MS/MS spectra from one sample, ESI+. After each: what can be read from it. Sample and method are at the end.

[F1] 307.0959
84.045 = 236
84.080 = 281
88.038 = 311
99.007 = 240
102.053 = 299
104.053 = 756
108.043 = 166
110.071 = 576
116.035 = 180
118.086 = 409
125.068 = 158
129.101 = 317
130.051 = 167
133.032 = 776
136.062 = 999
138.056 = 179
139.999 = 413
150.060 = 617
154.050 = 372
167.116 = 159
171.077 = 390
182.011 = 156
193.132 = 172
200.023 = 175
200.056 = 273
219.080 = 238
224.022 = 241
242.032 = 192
Ion C11H19N2O6S+, likely [M+H]+ of C11H18N2O6S; structure open. Class: Carboxylic acids and derivatives. Estimated probability 0.96. RT = 0.7 min.
Peaks:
224.022 C6H10NO6S+ (loss of C5H9N)
219.080 C8H15N2O3S+ (loss of C3H4O3)
200.056 C8H10NO5+ (loss of C3H9NOS)
200.023 C4H10NO6S+ (loss of C7H9N)
182.011 C4H8NO5S+ (loss of C7H11NO)
171.077 C7H11N2O3+ (loss of C4H8O3S)
154.050 C7H8NO3+ (loss of C4H11NO3S)
136.062 C7H8N2O+•
133.032 C5H9O2S+ (loss of C6H10N2O4)
130.051 C5H8NO3+ (loss of C6H11NO3S)
118.086 C5H12NO2+ (loss of C6H7NO4S)
108.043 C6H6NO+ (loss of C5H13NO5S)
104.053 C4H10NS+
99.007 C4H3O3+
84.080 C5H10N+
Structure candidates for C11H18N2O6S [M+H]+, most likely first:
CSCCC(NC(=O)C(CC(=O)O)NC(C)=O)C(=O)O (13%)
CSCCC(NC(=O)CC(NC(C)=O)C(=O)O)C(=O)O (in silico) (11%)
other (76%)

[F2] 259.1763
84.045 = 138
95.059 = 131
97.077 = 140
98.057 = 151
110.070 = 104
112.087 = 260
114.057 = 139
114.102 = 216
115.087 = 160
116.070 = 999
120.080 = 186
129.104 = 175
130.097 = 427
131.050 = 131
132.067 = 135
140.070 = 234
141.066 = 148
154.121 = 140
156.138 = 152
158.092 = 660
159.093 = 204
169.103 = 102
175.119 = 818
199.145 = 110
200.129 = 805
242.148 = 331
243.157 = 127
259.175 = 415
Ion C11H23N4O3+, likely [M+H]+ of C11H22N4O3; structure open. Class: Carboxylic acids and derivatives. Estimated probability 0.95. RT = 0.7 min.
Peaks:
259.175 C11H23N4O3+ (precursor)
200.129 C10H18NO3+ (loss of CH5N3)
199.145 C10H19N2O2+ (loss of CH4N2O)
175.119 C6H15N4O2+ (loss of C5H8O)
158.092 C6H12N3O2+ (loss of C5H11NO)
156.138 C9H18NO+ (loss of C2H5N3O2)
141.066 C6H9N2O2+ (loss of C5H14N2O)
140.070 C7H10NO2+ (loss of C4H13N3O)
131.050 C9H7O+ (loss of C2H16N4O2)
130.097 C5H12N3O+ (loss of C6H11NO2)
120.080 C8H10N+ (loss of C3H13N3O3)
116.070 C5H10NO2+ (loss of C6H13N3O)
115.087 C5H11N2O+ (loss of C6H12N2O2)
114.102 C5H12N3+ (loss of C6H11NO3)
112.087 C5H10N3+ (loss of C6H13NO3)
110.070 C5H8N3+ (loss of C6H15NO3)
97.077 C5H9N2+ (loss of C6H14N2O3)
84.045 C4H6NO+ (loss of C7H17N3O2)
Structure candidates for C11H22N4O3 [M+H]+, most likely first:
Arg-C5:0, CCCCC(=O)NC(CCCNC(=N)N)C(=O)O (in silico) (12%)
CC(C)CC(=O)NC(CCCNC(=N)N)C(=O)O (in silico) (6%)
other (82%)

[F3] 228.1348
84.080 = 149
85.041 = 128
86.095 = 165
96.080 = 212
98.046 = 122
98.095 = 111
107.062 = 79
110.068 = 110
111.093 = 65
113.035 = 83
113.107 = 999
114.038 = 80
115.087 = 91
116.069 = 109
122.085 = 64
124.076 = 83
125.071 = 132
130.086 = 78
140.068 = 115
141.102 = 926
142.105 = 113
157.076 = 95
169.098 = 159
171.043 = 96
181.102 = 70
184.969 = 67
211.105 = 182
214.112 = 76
Ion C10H18N3O3+, likely [M+H]+ of C10H17N3O3; structure open. Class: Carboxylic acids and derivatives. Estimated probability 0.91. RT = 0.7 min.
Peaks:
157.076 C10H9N2+ (loss of H9NO3)
141.102 C7H13N2O+ (loss of C3H5NO2)
130.086 C6H12NO2+ (loss of C4H6N2O)
125.071 C6H9N2O+ (loss of C4H9NO2)
124.076 C7H10NO+ (loss of C3H8N2O2)
115.087 C5H11N2O+ (loss of C5H7NO2)
113.107 C6H13N2+ (loss of C4H5NO3)
113.035 C4H5N2O2+ (loss of C6H13NO)
96.080 C6H10N+ (loss of C4H8N2O3)
84.080 C5H10N+ (loss of C5H8N2O3)
Structure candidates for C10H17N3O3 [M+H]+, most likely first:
CC(C)CC1NC(=O)C(CC(N)=O)NC1=O (13%)
Cordycedipeptide A, CCC(C)C1NC(=O)C(CC(N)=O)NC1=O (13%)
other (74%)

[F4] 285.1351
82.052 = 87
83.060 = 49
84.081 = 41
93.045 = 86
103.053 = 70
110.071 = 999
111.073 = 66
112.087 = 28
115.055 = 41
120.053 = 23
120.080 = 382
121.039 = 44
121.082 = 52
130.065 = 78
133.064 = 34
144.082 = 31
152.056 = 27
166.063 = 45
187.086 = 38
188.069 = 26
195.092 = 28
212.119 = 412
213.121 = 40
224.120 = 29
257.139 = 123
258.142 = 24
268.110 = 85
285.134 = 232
Ion formula C15H17N4O2+; adduct and structure open. Class: Carboxylic acids and derivatives. Estimated probability 1.00. RT = 0.8 min.
Peaks:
285.134 C15H17N4O2+ (precursor)
257.139 C14H17N4O+ (loss of CO)
212.119 C13H14N3+ (loss of C2H3NO2)
130.065 C9H8N+ (loss of C6H9N3O2)
121.039 C6H5N2O+ (loss of C9H12N2O)
120.080 C8H10N+ (loss of C7H7N3O2)
115.055 C9H7+ (loss of C6H10N4O2)
110.071 C5H8N3+ (loss of C10H9NO2)
103.053 C8H7+ (loss of C7H10N4O2)
93.045 C5H5N2+ (loss of C10H12N2O2)
84.081 C5H10N+
83.060 C4H7N2+
Structure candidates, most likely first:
CYCLO(-HIS-PHE), O=C1NC(Cc2cnc[nH]2)C(=O)NC1Cc1ccccc1 as [M+H]+ (49%)
Phe-his, NC(Cc1ccccc1)C(=O)NC(Cc1cnc[nH]1)C(=O)O as [M+H-H2O]+ (14%)
other (37%)

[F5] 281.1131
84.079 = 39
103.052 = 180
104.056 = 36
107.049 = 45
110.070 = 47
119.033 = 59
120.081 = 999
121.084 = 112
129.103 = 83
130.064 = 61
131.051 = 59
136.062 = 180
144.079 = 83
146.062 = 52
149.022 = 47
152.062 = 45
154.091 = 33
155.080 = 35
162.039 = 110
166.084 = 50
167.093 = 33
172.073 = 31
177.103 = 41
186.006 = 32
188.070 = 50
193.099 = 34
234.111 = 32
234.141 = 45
Ion C13H17N2O5+, likely [M+H]+ of C13H16N2O5; structure open. Class: Carboxylic acids and derivatives. Estimated probability 0.94. RT = 1.0 min.
Peaks:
188.070 C11H10NO2+ (loss of C2H7NO3)
162.039 C5H8NO5+ (loss of C8H9N)
136.062 C7H8N2O+•
129.103 C6H13N2O+ (loss of C7H4O4)
120.081 C8H10N+ (loss of C5H7NO5)
119.033 C4H7O4+ (loss of C9H10N2O)
107.049 C7H7O+ (loss of C6H10N2O4)
Structure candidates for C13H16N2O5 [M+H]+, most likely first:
H-phe-asp-oh, NC(Cc1ccccc1)C(=O)NC(CC(=O)O)C(=O)O (16%)
Asp-Phe, NC(CC(=O)O)C(=O)NC(Cc1ccccc1)C(=O)O (7%)
beta-aspartyl-phenylalanine, NC(CC(=O)NC(Cc1ccccc1)C(=O)O)C(=O)O (5%)
O=C(O)NCCC(=O)NC(Cc1ccccc1)C(=O)O (in silico) (4%)
other (68%)

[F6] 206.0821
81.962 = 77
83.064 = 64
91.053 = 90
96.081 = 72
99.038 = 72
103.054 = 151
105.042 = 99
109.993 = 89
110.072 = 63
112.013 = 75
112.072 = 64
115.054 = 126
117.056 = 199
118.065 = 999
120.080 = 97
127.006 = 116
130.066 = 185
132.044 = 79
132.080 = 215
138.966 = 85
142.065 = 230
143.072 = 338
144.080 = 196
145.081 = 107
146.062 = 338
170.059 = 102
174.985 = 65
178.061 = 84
Ion C11H12NO3+, likely [M+H]+ of C11H11NO3; structure open. Estimated probability 0.90. RT = 1.2 min.
Peaks:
170.059 C11H8NO+ (loss of 2 H2O)
144.080 C10H10N+ (loss of CH2O3)
143.072 C10H9N+•
142.065 C10H8N+ (loss of CH2O2 + H2O)
132.044 C8H6NO+ (loss of C3H6O2)
120.080 C8H10N+ (loss of C3H2O3)
118.065 C8H8N+ (loss of C3H4O3)
115.054 C9H7+ (loss of C2H5NO3)
103.054 C8H7+ (loss of C3H5NO3)
91.053 C7H7+ (loss of C4H5NO3)
Structure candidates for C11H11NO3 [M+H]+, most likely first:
Indolelactic acid, O=C(O)C(O)Cc1c[nH]c2ccccc12 (35%)
other (65%)

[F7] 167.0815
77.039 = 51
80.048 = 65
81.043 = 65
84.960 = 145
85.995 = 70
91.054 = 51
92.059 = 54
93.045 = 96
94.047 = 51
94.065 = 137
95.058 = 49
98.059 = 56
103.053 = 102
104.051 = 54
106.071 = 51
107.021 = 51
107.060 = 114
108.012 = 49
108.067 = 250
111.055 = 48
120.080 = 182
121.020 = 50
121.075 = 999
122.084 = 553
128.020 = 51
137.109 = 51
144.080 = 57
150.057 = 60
Ion formula C8H11N2O2+; adduct and structure open. Estimated probability 0.99. RT = 1.4 min.
Peaks:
122.084 C7H10N2+•
121.075 C7H9N2+ (loss of CH2O2)
111.055 C5H7N2O+ (loss of C3H4O)
108.067 C6H8N2+•
107.060 C6H7N2+ (loss of C2H4O2)
94.065 C6H8N+ (loss of C2H3NO2)
93.045 C5H5N2+ (loss of C3H6O2)
91.054 C7H7+ (loss of CH4N2O2)
80.048 C5H6N+ (loss of C3H5NO2)
77.039 C6H5+ (loss of C2H6N2O2)

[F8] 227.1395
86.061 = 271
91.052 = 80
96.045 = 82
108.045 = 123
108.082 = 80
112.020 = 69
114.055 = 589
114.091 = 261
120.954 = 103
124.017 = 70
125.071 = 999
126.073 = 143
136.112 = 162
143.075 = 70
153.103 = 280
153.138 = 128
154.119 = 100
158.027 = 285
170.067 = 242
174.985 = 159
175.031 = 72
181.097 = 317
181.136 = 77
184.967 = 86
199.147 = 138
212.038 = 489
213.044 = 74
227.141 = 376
Ion C11H19N2O3+, likely [M+H]+ of C11H18N2O3; structure open. Class: Carboxylic acids and derivatives. Estimated probability 0.94. RT = 2.0 min.
Peaks:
227.141 C11H19N2O3+ (precursor)
181.097 C9H13N2O2+ (loss of C2H6O)
153.138 C9H17N2+ (loss of C2H2O3)
153.103 C8H13N2O+ (loss of C3H6O2)
136.112 C9H14N+ (loss of C2H5NO3)
125.071 C6H9N2O+ (loss of C5H10O2)
114.091 C6H12NO+ (loss of C5H7NO2)
114.055 C5H8NO2+ (loss of C6H11NO)
108.045 C6H6NO+ (loss of C5H13NO2)
86.061 C4H8NO+ (loss of C7H11NO2)

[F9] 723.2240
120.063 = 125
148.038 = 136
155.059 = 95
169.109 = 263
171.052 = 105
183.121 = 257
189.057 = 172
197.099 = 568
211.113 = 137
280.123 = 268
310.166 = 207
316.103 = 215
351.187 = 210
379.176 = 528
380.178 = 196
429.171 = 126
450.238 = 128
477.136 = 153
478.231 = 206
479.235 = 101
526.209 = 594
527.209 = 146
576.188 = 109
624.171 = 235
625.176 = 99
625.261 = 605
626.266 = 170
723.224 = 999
Formula C34H33ClF2N8O6 ([M+H]+), rings plus double bonds: 21. No structure assigned. RT = 3.0 min.
Peaks:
723.224 C34H34ClF2N8O6+ (precursor)
625.261 C34H33F2N7O3+•
155.059 C10H7N2+
120.063 C5H8F2N+

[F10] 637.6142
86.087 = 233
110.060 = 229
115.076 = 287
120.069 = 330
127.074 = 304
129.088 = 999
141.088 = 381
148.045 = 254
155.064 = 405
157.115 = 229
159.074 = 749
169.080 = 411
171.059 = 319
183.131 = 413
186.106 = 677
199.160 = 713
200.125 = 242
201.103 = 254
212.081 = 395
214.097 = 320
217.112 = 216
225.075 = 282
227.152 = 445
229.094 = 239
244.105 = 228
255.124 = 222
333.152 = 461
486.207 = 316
Not annotated. RT = 3.6 min

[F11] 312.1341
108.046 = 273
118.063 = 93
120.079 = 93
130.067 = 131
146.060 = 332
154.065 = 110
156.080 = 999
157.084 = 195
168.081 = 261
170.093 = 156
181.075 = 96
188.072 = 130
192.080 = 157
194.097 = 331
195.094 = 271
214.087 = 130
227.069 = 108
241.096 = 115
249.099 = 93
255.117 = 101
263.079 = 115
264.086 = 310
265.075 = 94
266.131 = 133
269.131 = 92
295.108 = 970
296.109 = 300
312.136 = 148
Ion C17H18N3O3+, likely [M+H]+ of C17H17N3O3; structure open. Estimated probability 0.73. RT = 4.1 min.
Peaks:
312.136 C17H18N3O3+ (precursor)
295.108 C17H15N2O3+ (loss of NH3)
241.096 C14H13N2O2+ (loss of C3H5NO)
227.069 C14H11O3+ (loss of C3H7N3)
214.087 C13H12NO2+ (loss of C4H6N2O)
194.097 C14H12N+ (loss of C3H6N2O3)
192.080 C14H10N+ (loss of C3H8N2O3)
181.075 C12H9N2+ (loss of C5H9NO3)
170.093 C7H12N3O2+ (loss of C10H6O)
168.081 C12H10N+ (loss of C5H8N2O3)
156.080 C11H10N+ (loss of C6H8N2O3)
154.065 C11H8N+ (loss of C6H10N2O3)
146.060 C9H8NO+ (loss of C8H10N2O2)

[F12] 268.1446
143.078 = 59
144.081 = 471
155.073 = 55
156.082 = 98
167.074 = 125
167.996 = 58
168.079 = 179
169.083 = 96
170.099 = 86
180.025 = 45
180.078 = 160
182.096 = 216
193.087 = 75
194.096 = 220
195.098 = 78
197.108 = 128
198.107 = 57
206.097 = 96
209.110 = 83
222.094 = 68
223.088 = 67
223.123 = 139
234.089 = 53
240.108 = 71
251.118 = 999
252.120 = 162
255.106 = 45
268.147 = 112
Ion C16H18N3O+, likely [M+H]+ of C16H17N3O; structure open. Estimated probability 0.95. RT = 4.4 min.
Peaks:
268.147 C16H18N3O+ (precursor)
251.118 C16H15N2O+ (loss of NH3)
223.123 C15H15N2+ (loss of CH3NO)
206.097 C15H12N+ (loss of CH6N2O)
197.108 C13H13N2+ (loss of C3H5NO)
194.096 C14H12N+ (loss of C2H6N2O)
182.096 C13H12N+ (loss of C3H6N2O)
144.081 C10H10N+ (loss of C6H8N2O)
Structure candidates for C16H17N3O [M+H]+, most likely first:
NC(=O)C1=CN2CCc3c([nH]c4ccccc34)C2CC1 (in silico) (15%)
other (85%)

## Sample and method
Organisms in the study include: Staphylococcus aureus, Staphylococcus haemolyticus, Acinetobacter pittii, Pantoea conspicua
Mass spectrometer: maXis
Material: bacterial isolate extract
Extract: 50% methanol
Method: C18 reversed phase, positive mode, maXis Impact
Title: Metabolome vs Metagenome Project
Keywords: Bacteria, ISS
